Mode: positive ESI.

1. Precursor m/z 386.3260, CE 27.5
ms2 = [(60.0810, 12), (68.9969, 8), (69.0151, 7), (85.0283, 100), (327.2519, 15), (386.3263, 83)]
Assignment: Fragments: 327.2519 C19H35O4+, 85.0283 C4H5O2+, 60.0810 C3H10N+. acylcarnitine; CAR 15:0; C22H43NO4; [M+H]+.

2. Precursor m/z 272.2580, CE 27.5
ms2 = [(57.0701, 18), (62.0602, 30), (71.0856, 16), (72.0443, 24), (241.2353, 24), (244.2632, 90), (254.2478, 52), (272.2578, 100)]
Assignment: Likely formula C16H33NO2 ([M+H]+, ion C16H34NO2+). (p = 0.85).

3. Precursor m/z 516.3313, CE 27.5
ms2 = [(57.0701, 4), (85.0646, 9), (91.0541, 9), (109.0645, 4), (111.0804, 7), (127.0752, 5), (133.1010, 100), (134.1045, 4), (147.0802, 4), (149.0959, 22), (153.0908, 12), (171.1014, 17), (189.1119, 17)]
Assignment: Tentative composition C30H46NO6+. (p = 0.76).

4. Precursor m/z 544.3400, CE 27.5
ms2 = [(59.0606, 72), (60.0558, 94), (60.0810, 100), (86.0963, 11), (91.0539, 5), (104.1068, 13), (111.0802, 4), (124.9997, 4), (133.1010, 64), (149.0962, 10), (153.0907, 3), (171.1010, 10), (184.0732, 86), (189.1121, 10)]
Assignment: Fragment formulas: 189.1121 C9H17O4+, 171.1010 C9H15O3+, 133.1010 C10H13+, 104.1068 C5H14NO+, 86.0963 C5H12N+, 60.0810 C3H10N+. [M+H]+ of LPC 20:4, C28H50NO7P (rule-based lipid annotation). The chain is known only by its carbons and double bonds.

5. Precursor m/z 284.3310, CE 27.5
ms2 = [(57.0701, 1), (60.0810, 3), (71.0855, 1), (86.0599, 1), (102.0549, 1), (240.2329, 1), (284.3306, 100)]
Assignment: Likely formula C19H42N ([M]+, ion C19H42N+). Likely class: Organonitrogen compounds. (p = 0.93).
Structure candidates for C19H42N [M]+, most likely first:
  cetrimonium, CCCCCCCCCCCCCCCC[N+](C)(C)C (0.16)
  none of these (0.84)

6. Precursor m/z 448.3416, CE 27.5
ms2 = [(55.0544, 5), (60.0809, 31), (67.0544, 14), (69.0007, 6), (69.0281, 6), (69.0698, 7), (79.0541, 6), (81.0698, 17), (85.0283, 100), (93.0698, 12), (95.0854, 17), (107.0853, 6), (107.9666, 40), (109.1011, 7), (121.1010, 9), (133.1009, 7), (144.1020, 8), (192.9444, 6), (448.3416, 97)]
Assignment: The ion is C27H46NO4+. Likely class: Fatty Acyls. (p = 1.00).

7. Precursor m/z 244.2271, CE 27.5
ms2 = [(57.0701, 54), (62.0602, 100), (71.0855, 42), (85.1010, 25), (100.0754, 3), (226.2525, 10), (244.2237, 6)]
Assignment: Lipid: NAE 12:0 (C14H29NO2, [M+H]+). Branching and the place of the chain on the backbone are not determined.

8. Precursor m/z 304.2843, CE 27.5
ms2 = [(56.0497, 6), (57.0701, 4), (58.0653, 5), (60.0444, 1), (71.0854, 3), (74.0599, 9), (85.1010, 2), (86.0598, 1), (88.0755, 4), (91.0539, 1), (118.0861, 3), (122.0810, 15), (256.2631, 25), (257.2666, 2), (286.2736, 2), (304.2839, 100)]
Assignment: The ion is C17H38NO3+. Likely class: Organonitrogen compounds. (p = 0.98).

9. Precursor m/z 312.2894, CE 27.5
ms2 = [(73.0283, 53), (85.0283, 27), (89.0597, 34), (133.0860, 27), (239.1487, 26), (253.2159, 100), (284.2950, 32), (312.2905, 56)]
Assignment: Peaks explained: 253.2159 C16H29O2+, 73.0283 C3H5O2+. The ion is C19H38NO2+. (p = 0.96).

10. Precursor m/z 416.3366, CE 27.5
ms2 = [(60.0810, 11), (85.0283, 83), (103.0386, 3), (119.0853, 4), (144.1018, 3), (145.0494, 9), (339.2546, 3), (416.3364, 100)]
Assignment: Fragment formulas: 145.0494 C6H9O4+, 85.0283 C4H5O2+, 60.0810 C3H10N+. [M+H]+ of CAR 16:0;O, C23H45NO5 (rule-based lipid annotation).

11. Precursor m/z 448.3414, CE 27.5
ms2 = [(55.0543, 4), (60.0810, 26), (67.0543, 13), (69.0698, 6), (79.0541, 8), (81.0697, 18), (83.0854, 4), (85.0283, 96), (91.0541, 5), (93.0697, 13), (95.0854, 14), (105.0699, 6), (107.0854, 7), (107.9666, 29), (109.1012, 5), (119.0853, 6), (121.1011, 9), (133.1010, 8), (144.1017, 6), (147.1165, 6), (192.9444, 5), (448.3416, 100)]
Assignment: Fragment formulas: 95.0854 C7H11+, 93.0697 C7H9+, 85.0283 C4H5O2+, 81.0697 C6H9+, 67.0543 C5H7+, 60.0810 C3H10N+. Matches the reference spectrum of CAR 20:4: C27H45NO4, ion [M+H]+. Belongs to acylcarnitine. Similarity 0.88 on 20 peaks.

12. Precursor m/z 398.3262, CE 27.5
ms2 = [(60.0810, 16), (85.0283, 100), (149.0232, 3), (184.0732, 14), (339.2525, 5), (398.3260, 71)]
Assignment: acylcarnitine; CAR 16:1; C23H43NO4; [M+H]+.

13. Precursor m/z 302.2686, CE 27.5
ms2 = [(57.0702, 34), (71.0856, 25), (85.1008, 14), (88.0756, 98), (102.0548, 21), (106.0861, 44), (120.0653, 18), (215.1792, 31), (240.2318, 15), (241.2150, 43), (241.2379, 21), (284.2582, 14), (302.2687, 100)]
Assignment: Peaks explained: 241.2150 C15H29O2+, 106.0861 C4H12NO2+, 102.0548 C4H8NO2+, 88.0756 C4H10NO+, 71.0856 C5H11+, 57.0702 C4H9+. Likely formula C17H35NO3 ([M+H]+, ion C17H36NO3+). Likely class: Fatty Acyls. (p = 0.92).
Structure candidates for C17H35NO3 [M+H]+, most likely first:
  N,N-bis(2-hydroxyethyl)tridecanamide, CCCCCCCCCCCCC(=O)N(CCO)CCO (0.16)
  none of these (0.84)

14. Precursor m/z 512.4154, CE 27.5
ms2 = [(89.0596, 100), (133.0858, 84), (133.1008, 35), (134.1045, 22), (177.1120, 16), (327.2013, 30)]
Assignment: Likely formula C26H54O8 ([M+NH4]+, ion C26H58NO8+). Likely class: Organooxygen compounds. (p = 0.94).
Structure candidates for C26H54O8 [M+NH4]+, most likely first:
  Dodecylheptaglycol, CCCCCCCCCCCCOCCOCCOCCOCCOCCOCCOCCO (0.30)
  CCCCCCCCCCC(C)OCCOCCOCCOCCOCCOCCOCCO (in silico) (0.05)
  none of these (0.65)

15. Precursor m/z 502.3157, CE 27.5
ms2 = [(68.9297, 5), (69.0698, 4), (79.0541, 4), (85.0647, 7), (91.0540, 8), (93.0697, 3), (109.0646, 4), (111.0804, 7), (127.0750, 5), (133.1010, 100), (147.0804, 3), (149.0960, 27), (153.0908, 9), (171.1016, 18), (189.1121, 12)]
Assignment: [M+NH4]+ of C29H40O6; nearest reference CCCc1ccc(C2OC(C(O)CO)C3OC(c4ccc(CCC)cc4)OC(CCC)C3O2)cc1, or a close isomer. Belongs to Benzene and substituted derivatives. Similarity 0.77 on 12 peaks.

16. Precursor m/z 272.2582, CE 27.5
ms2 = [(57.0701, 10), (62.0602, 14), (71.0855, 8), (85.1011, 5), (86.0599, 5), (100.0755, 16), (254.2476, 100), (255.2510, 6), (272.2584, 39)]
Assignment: Peaks explained: 254.2476 C16H32NO+, 100.0755 C5H10NO+, 86.0599 C4H8NO+, 71.0855 C5H11+, 62.0602 C2H8NO+, 57.0701 C4H9+. Likely formula C16H33NO2 ([M+H]+, ion C16H34NO2+). (p = 0.80).
Structure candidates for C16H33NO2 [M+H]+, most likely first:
  CCCCCCCCCCCCN1CCOC(O)C1 (in silico) (0.11)
  none of these (0.89)

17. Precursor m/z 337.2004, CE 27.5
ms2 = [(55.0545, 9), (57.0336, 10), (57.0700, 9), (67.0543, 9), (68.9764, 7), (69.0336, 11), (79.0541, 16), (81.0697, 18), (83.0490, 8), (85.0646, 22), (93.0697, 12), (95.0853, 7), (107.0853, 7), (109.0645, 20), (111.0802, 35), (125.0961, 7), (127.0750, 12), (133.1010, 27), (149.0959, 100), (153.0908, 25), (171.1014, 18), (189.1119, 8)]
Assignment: Peaks explained: 149.0959 C10H13O+, 133.1010 C10H13+, 111.0802 C7H11O+. Likely formula C19H28O5 ([M+H]+, ion C19H29O5+). (p = 0.93).

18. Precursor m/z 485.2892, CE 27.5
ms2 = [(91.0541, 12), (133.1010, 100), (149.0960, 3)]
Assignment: [M+H]+ of C29H40O6; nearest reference CCCc1ccc(C2OC(C(O)CO)C3OC(c4ccc(CCC)cc4)OC(CCC)C3O2)cc1, or a close isomer. Class: Benzenoids / Benzene and substituted derivatives.

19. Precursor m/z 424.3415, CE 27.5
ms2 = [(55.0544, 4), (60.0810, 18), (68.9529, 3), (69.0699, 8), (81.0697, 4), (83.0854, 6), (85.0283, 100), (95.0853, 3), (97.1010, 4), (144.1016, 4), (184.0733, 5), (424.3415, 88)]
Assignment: Peaks explained: 85.0283 C4H5O2+, 69.0699 C5H9+, 60.0810 C3H10N+. The ion is C25H46NO4+. Likely class: Fatty Acyls. (p = 1.00).

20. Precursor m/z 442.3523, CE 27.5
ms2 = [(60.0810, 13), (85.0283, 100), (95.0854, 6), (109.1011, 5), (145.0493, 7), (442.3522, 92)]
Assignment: Level 3: CAR 18:1;O | C25H47NO5 | [M+H]+. The places of the oxygens and of any double bond are not determined.
